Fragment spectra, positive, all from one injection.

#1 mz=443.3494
95.0859 11 C7H11+
107.0838 16
109.0986 19
119.0852 14 C9H11+
121.1024 12 C9H13+
133.0997 14 C10H13+
135.1150 16
145.1010 37 C11H13+
147.1173 19 C11H15+
149.1335 11
157.0995 12 C12H13+
159.1174 26 C12H15+
161.1321 15 C12H17+
171.1157 17 C13H15+
173.1330 18 C13H17+
185.1321 16 C14H17+
199.1472 28 C15H19+
201.1636 15 C15H21+
213.1637 44 C16H21+
215.1783 15 C16H23+
227.1810 20 C17H23+
239.1823 11
241.1956 19 C18H25+
253.1980 16
254.2016 19
255.2094 30 C19H27+
425.3402 100 C29H45O2+ (H2O lost)
426.3452 28
Annotation?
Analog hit: a known compound | COC(=O)C(CO)CCCC(C)C1CCC2C3C(O)CC4CC(O)CCC4(C)C3CC(O)C12C | [M+H-2H2O]+ | delta -1.9793 | +CH2 -O. Ion formula C29H47O3+. Elutes at 6.2 min.

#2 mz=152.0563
107.0556 13
110.0344 100 C4H4N3O+ (CH2N2 lost)
128.0462 32
129.0418 20
135.0302 98 C5H3N4O+ (NH3 lost)
136.0340 16
152.0561 67 precursor
Annotation?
Composition C5H6N5O+; not identified further. Estimated probability 1.00. Elutes at 0.4 min.

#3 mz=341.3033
95.0864 23 C7H11+
103.0752 24 C5H11O2+
107.0760 7
109.1016 24 C8H13+
123.1152 11 C9H15+
135.1116 9
147.0436 5
149.1430 5
167.1397 6
194.1951 5
201.1890 7
215.1970 12
223.1567 5
267.2653 14 C18H35O+ (C3H6O2 lost)
285.2777 29 C18H37O2+ (C3H4O lost)
286.2795 6
341.3037 100 precursor
Which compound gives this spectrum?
Tentative composition C21H41O3+. Estimated probability 0.90. Elutes at 7.7 min.

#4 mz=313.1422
98.9724 5
99.0463 8
121.0288 9 C7H5O2+
125.1227 6
135.1185 6
147.1061 8
148.9993 20
149.0227 100 C8H5O3+
150.0247 21
151.0362 6
161.1327 6 C12H17+
173.0966 6 C12H13O+
221.1879 8
223.1974 8
228.9740 5
279.1835 6
What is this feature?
Ion C19H21O4+, likely [M+H]+ of C19H20O4; structure open. Estimated probability 0.91. Elutes at 6.3 min.
Structure candidates for C19H20O4 [M+H]+, most likely first: 0.23 Benzyl butyl phthalate, CCCCOC(=O)c1ccccc1C(=O)OCc1ccccc1 | 0.77 other

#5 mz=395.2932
95.0863 53 C7H11+
105.0705 28 C8H9+
107.0830 31
119.0839 35 C9H11+
121.0980 24
133.1005 28 C10H13+
135.1173 22 C10H15+
145.1001 44 C11H13+
147.1169 57 C11H15+
157.1010 44 C12H13+
159.1158 66 C12H15+
161.1304 41
171.1153 48 C13H15+
173.1332 48 C13H17+
187.1494 41 C14H19+
197.1322 38 C15H17+
199.1464 45 C15H19+
201.1610 26
211.1471 21 C16H19+
213.1604 65
215.1789 31 C16H23+
225.1629 25 C17H21+
227.1774 35 C17H23+
239.1802 43 C18H23+
253.1922 87 C19H25+
254.2021 46
255.2108 60 C19H27+
395.2908 100 precursor
Annotation?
Composition C27H39O2+; not identified further. Likely class: Steroids and steroid derivatives. Estimated probability 1.00. Elutes at 5.6 min.

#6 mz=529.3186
107.0859 11 C8H11+
123.1127 13
145.1037 12 C8H17S+
147.1163 12 C11H15+
159.1159 11 C12H15+
161.1318 17 C12H17+
199.1487 17 C15H19+
213.1630 45 C16H21+
215.1784 21 C16H23+
227.1776 31 C17H23+
253.1946 49 C19H25+
254.2005 15
255.2088 15 C19H27+
281.2294 25 C18H33S+
295.2403 23
377.3225 49
378.3011 12
378.3287 11
395.3334 100 C25H47OS+
396.3388 27
413.3397 61
414.3305 17
427.3170 22 C28H43O3+
428.2796 13
428.3217 63
429.3298 20
445.3255 12
446.3260 18
Identity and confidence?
Composition C28H49O7S+; not identified further. Estimated probability 0.99. Elutes at 4.7 min.

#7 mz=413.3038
95.0862 26 C7H11+
107.0837 18
119.0831 16
121.1012 18 C9H13+
131.0863 14 C10H11+
141.0914 17 C8H13O2+
145.1008 46 C11H13+
147.1178 22 C11H15+
157.0990 27
159.1167 35 C12H15+
161.1340 16
171.1160 26 C13H15+
173.1296 16
185.1324 19 C14H17+
197.1329 24 C15H17+
199.1473 27 C15H19+
201.1637 13 C15H21+
211.1441 22
213.1625 32 C16H21+
225.1666 17
227.1766 28
239.1778 25 C18H23+
253.1957 55 C19H25+
254.2025 26
255.2093 62 C19H27+
287.1971 17
395.2938 100 C27H39O2+ (H2O lost)
396.2960 25
What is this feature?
Level 3: related to the [M+H-2H2O]+ ion of a known compound, COC(=O)C(C)=CCCC(C)C1CCC2C3C(O)CC4CC(O)CCC4(C)C3CC(O)C12C, with -CH2 (-14.0157 Da). Ion formula C27H41O3+. The link is tentative. Elutes at 5.6 min.

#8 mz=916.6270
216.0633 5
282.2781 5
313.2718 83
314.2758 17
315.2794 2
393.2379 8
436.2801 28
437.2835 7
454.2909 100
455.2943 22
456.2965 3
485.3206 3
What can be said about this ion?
No annotation. Elutes at 5.8 min.

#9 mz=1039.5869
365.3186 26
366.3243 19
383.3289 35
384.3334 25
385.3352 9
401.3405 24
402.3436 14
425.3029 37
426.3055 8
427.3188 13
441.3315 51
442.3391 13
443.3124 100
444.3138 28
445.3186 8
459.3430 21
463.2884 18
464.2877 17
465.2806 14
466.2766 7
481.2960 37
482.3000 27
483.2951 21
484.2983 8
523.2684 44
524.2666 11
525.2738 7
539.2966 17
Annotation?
Not annotated. Elutes at 5.2 min.

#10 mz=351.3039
105.0700 45 C8H9+
107.0858 31 C8H11+
119.0847 33 C9H11+
121.1017 30 C9H13+
133.1010 30 C10H13+
135.1166 44 C10H15+
143.0834 29
145.1021 79 C11H13+
147.1151 79 C11H15+
149.1317 31 C11H17+
159.1165 69 C12H15+
161.1311 30 C12H17+
171.1164 34 C13H15+
173.1303 67
185.1322 41 C14H17+
187.1474 48 C14H19+
199.1495 56 C15H19+
201.1615 39 C15H21+
213.1642 73 C16H21+
215.1796 45 C16H23+
227.1798 36 C17H23+
229.1912 30
239.1790 49 C18H23+
253.1891 38
255.2106 50 C19H27+ (C7H12 lost)
281.2244 74 C21H29+ (C5H10 lost)
282.2325 31
351.3011 100 precursor
What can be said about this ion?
Composition C26H39+; not identified further. Estimated probability 0.94. Elutes at 4.9 min.

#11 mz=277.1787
95.0839 4 C7H11+
105.0692 2
107.0763 5
109.0641 12 C7H9O+
109.0940 2
119.0855 3
125.0624 4
131.0856 2
133.1005 3
135.0773 3
135.1172 3
137.0595 100 C8H9O2+
138.0606 15
145.0996 4
147.1149 3
148.1281 2
149.1346 3
151.0754 4
161.1021 3
161.1319 2
163.1156 3
175.1120 6 C12H15O+
189.1313 4
203.1812 2
Identity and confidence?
Composition C17H25O3+; not identified further. Estimated probability 0.99. Elutes at 5.6 min.

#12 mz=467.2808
107.0844 14 C8H11+
121.0990 11
145.0996 21 C11H13+
147.1184 15
159.1181 17 C12H15+
161.1333 14 C12H17+
171.1182 14 C13H15+
173.1323 18 C13H17+
184.0736 100
197.1320 11 C15H17+
199.1460 17 C15H19+
201.1605 12
211.1510 11 C13H23S+
213.1655 33
215.1782 21 C16H23+
227.1797 21 C17H23+
239.1773 11 C18H23+
253.1935 32 C19H25+
254.1977 17
255.2122 31
256.2194 11
281.2237 16 C21H29+
282.2269 12
349.2898 11 C23H41S+
351.3026 81
352.3069 23
367.3010 16
369.3148 13 C26H41O+ (H2O4S lost)
Annotation?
Precursor ion composition C26H43O5S+; no structure assigned. Elutes at 5.3 min.

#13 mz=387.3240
105.0709 24 C8H9+
107.0864 19 C8H11+
119.0847 24 C9H11+
133.1019 24 C10H13+
135.1163 29 C10H15+
145.1012 34 C11H13+
147.1152 43 C11H15+
157.1025 19 C12H13+
159.1174 25 C12H15+
173.1334 24 C13H17+
185.1326 18 C14H17+
187.1472 30 C14H19+
189.1635 21 C14H21+
199.1476 42 C15H19+
201.1645 23 C15H21+
211.1475 24 C16H19+
213.1660 45
215.1782 38 C16H23+
227.1774 26 C17H23+
241.1907 19
243.2114 22 C18H27+
253.1975 42
254.1997 23
255.2085 34 C19H27+
281.2250 30
351.3025 100 C26H39+ (2 H2O lost)
352.3048 19
369.3110 23 C26H41O+ (H2O lost)
What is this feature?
Composition C26H43O2+; not identified further. Estimated probability 1.00. Elutes at 4.4 min.

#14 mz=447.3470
105.0693 15 C8H9+
107.0857 11 C8H11+
109.0984 12
121.1025 15 C9H13+
135.1169 20 C10H15+
145.1004 28 C11H13+
147.1158 20 C11H15+
149.1308 15 C11H17+
157.1172 11
159.1153 25 C12H15+
161.1316 23 C12H17+
171.1166 16 C13H15+
173.1328 21 C13H17+
187.1481 14 C14H19+
201.1661 20
213.1619 32 C16H21+
215.1801 20 C16H23+
227.1797 15 C17H23+
241.1947 17 C18H25+
255.2077 30
263.2043 15
393.3146 13
411.3243 100 C28H43O2+ (2 H2O lost)
412.3279 26
426.3400 16
427.3317 12
444.3106 20
445.3279 14
Which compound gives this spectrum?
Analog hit: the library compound | COC(=O)C(CO)CCCC(C)C1CCC2C3C(O)CC4CC(O)CCC4(C)C3CC(O)C12C | [M+H-H2O]+ | delta -15.9949 | -O. That gives C28H47O4+. The scaffold is a hypothesis. Elutes at 6.1 min.

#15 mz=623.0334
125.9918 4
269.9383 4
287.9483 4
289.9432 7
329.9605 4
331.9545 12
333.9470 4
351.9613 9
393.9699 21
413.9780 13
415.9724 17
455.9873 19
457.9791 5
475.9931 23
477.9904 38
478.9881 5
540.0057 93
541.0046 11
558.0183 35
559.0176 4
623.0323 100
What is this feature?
No annotation. Elutes at 5.0 min.

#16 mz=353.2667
95.0814 49
105.0658 21
107.0658 13
107.0864 50 C8H11+
109.1004 52 C8H13+
117.0679 10
119.0845 20 C9H11+
121.1017 61 C9H13+
123.1182 23 C9H15+
131.0843 47 C10H11+
133.1012 25 C10H13+
135.1174 56 C10H15+
145.1005 48 C11H13+
147.1161 26 C11H15+
149.1011 11
149.1315 47 C11H17+
159.1176 30 C12H15+
161.1305 29
163.1463 19 C12H19+
173.1282 36
175.1469 16 C13H19+
177.1631 10 C13H21+
187.1481 18 C14H19+
243.2131 39
261.2206 100 C18H29O+ (C3H8O3 lost)
262.2227 16
335.2560 13 C21H35O3+ (H2O lost)
337.2831 18
What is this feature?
Ion C21H37O4+, likely [M+H]+ of C21H36O4; structure open. Estimated probability 0.96. Elutes at 6.5 min.

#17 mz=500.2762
105.0696 27 C8H9+
117.0695 17 C9H9+
121.0985 16
131.0854 18 C10H11+
133.1010 21 C10H13+
135.1140 21
145.1005 31 C11H13+
147.1158 30 C11H15+
159.1172 23 C12H15+
161.1295 16
171.1145 20
173.1346 18
187.1479 19 C14H19+
201.1643 23 C15H21+
213.1623 26 C16H21+
216.0652 18 C12H10NO3+
241.1956 15 C18H25+
255.2088 41 C19H27+
281.2277 20 C21H29+
282.2310 22
328.2629 38 C22H34NO+
349.2880 18
351.3061 36
359.2564 66 C23H35O3+
360.2458 19
367.2977 52
447.2545 100
448.2650 22
Best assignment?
LPE 20:5, C25H42NO7P, [M+H]+; lysophosphatidylethanolamine by its class-specific fragments. Elutes at 5.5 min.

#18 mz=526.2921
95.0837 14
98.9838 15 H4O4P+
105.0704 12 C8H9+
107.0838 13 C8H11+
119.0861 12 C9H11+
129.0672 12
131.0823 21
133.1008 17 C10H13+
145.0972 16
147.1153 22 C11H15+
161.1325 14 C12H17+
169.1023 12 C13H13+
171.1148 22
173.0163 11
173.1328 21 C13H17+
183.1157 13
184.0724 25 C5H15NO4P+
187.1470 13 C14H19+
213.1603 12
253.1914 18 C12H30O3P+
354.2765 30
355.2835 11 C21H39O4+
385.2731 100 C25H37O3+
386.2664 21
409.3062 18
427.3183 42
428.3147 15 C27H42NO3+ (H3PO4 lost)
443.3139 32
What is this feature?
Composition C27H45NO7P+; not identified further. Estimated probability 0.91. Elutes at 5.7 min.

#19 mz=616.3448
122.0591 10 C7H8NO+
140.0707 12 C7H10NO2+
152.0700 13 C8H10NO2+
170.0811 8 C8H12NO3+
188.0920 41 C8H14NO4+
189.0936 5
206.1009 9 C8H16NO5+
220.0373 11
239.2386 2
276.0627 3
294.0723 8 C10H17NO7P+
313.2709 100 C19H37O3+
314.2752 21
315.2778 3
514.2881 10
515.2929 5
532.3008 15 C26H47NO8P+ (CH8O4 lost)
533.3011 6
Identity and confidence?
Ion C27H55NO12P+, likely [M+H]+ of C27H54NO12P; structure open. Likely class: Glycerophospholipids. Estimated probability 0.91. Elutes at 5.7 min.
Structure candidates for C27H54NO12P [M+H]+, most likely first: 0.23 CCCCCCCCCCCCCCCC(=O)OCC(O)COP(=O)(O)OCCNCC1(O)OCC(O)C(O)C1O | 0.09 CCCCCCCCCCCCCCCC(=O)OC(CO)COP(=O)(O)OCCNCC1(O)OCC(O)C(O)C1O | 0.68 other

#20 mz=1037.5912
129.0906 5 C7H13O2+
349.2906 6
355.3015 5
367.2981 36 C26H39O+
368.3019 10
373.3110 5
383.2963 6
385.3083 100 C26H41O2+
386.3114 26
387.3189 5
399.3260 7
401.3058 6
403.3181 74 C26H43O3+
404.3219 22
417.3320 5 C27H45O3+
421.3310 22
422.3346 5
435.2526 14
439.3427 18
440.3478 5
453.2674 9
454.2647 5
463.2542 8
465.2661 28
466.2719 11
481.2681 6
483.2742 32
484.2770 8
Which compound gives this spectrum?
Composition C52H93O16S2+; not identified further. Estimated probability 0.99. Elutes at 4.2 min.
Structure candidates for C26H46O8S [2M+H]+, most likely first: 0.30 CC(CCC(CCO)OS(=O)(=O)O)C1CCC2C3C(O)CC4CC(O)CCC4(C)C3CC(O)C12C | 0.03 CC(CCC(O)CCOS(=O)(=O)O)C1CCC2C3C(O)CC4CC(O)CCC4(C)C3CC(O)C12C (in silico) | 0.67 other

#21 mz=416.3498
105.0683 6 C8H9+
107.0858 10 C8H11+
119.0852 39 C9H11+
121.1009 10 C9H13+
135.0830 6
135.1161 8 C10H15+
145.1016 15 C11H13+
147.1165 10 C11H15+
149.1353 6
159.1180 14 C12H15+
161.1301 13
163.1468 6 C12H19+
173.1304 9
175.1486 9 C13H19+
199.1462 6 C15H19+
213.1657 9
215.1759 8
217.1956 6 C16H25+
255.2097 100 C19H27+
256.2114 18
257.2275 6 C19H29+
273.2210 8 C19H29O+
285.2572 19 C21H33+
381.2808 14
381.3148 19 C27H41O+ (H2O + NH3 lost)
399.3274 21 C27H43O2+ (NH3 lost)
400.3231 8 C26H42NO2+ (CH4 lost)
416.3532 8 precursor
What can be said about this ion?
Composition C27H46NO2+; not identified further. Estimated probability 1.00. Elutes at 5.4 min.

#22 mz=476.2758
95.0856 7 C7H11+
98.9832 7 H4O4P+
104.1064 7 C5H14NO+
107.0836 8
121.1013 9 C9H13+
124.9962 6
133.1016 7 C10H13+
135.1155 5 C10H15+
145.1015 7 C11H13+
147.1163 7 C11H15+
149.1338 5
159.1099 6
161.1323 5 C12H17+
169.1033 5
173.0211 5 C3H10O6P+
173.1322 5 C13H17+
184.0733 28 C5H15NO4P+
187.1485 5 C14H19+
197.1357 6
198.0578 7
216.0633 8
243.2093 6 C18H27+
261.2229 6 C18H29O+
304.2610 29 C20H34NO+
305.2582 4
335.2562 100 C21H35O3+
336.2594 23
473.2629 6
What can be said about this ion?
Composition C23H43NO7P+; not identified further. Estimated probability 1.00. Elutes at 5.5 min.

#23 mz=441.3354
107.0872 19
109.1015 34 C8H13+
119.0870 13
121.0997 17 C9H13+
133.1029 21
145.0997 41 C11H13+
147.1175 21 C11H15+
157.1009 21 C12H13+
159.1172 35 C12H15+
161.1317 16 C12H17+
171.1172 15 C13H15+
173.1311 20 C13H17+
185.1323 16 C14H17+
187.1483 16 C14H19+
199.1465 25 C15H19+
201.1654 12 C15H21+
211.1461 12 C16H19+
213.1640 45 C16H21+
227.1781 33 C17H23+
241.1931 14 C18H25+
253.1956 32 C19H25+
254.2050 15
255.2119 59 C19H27+
256.2081 13
423.3246 35 C29H43O2+ (H2O lost)
425.3399 100
426.3458 24
441.3352 12 precursor
Identity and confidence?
Level 3: related to the [M+H-2H2O]+ ion of trihydroxycholestanoic acid, CC(CCCC(C)C1CCC2C3C(O)CC4CC(O)CCC4(C)C3CC(O)C12C)C(=O)O, with +C2H2 (+26.0157 Da). That gives C29H45O3+. The link is tentative. Elutes at 6.1 min.

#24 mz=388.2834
109.0983 22
121.1015 28 C9H13+
133.1009 42 C10H13+
143.0862 25 C11H11+
145.1003 39 C11H13+
147.1166 41 C11H15+
159.1177 36 C12H15+
161.1315 25 C12H17+
169.1025 27 C13H13+
171.1163 39 C13H15+
173.1296 25
185.1331 31 C14H17+
187.1479 30 C14H19+
189.1241 36
197.1313 23 C15H17+
199.1473 40 C15H19+
211.1463 37 C16H19+
213.1616 32 C16H21+
215.1782 29 C16H23+
227.1783 28 C17H23+
253.1952 100 C19H25+
271.2076 39 C19H27O+
281.2244 28 C21H29+
307.2402 25 C23H31+ (CH7NO3 lost)
335.2354 58 C24H31O+ (2 H2O + NH3 lost)
351.3021 45
353.2449 35 C24H33O2+ (H2O + NH3 lost)
370.2665 41
Annotation?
Composition C24H38NO3+; not identified further. Estimated probability 0.92. Elutes at 4.8 min.

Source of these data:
Source given for the study: animalia
Instrument: maXis
Preparation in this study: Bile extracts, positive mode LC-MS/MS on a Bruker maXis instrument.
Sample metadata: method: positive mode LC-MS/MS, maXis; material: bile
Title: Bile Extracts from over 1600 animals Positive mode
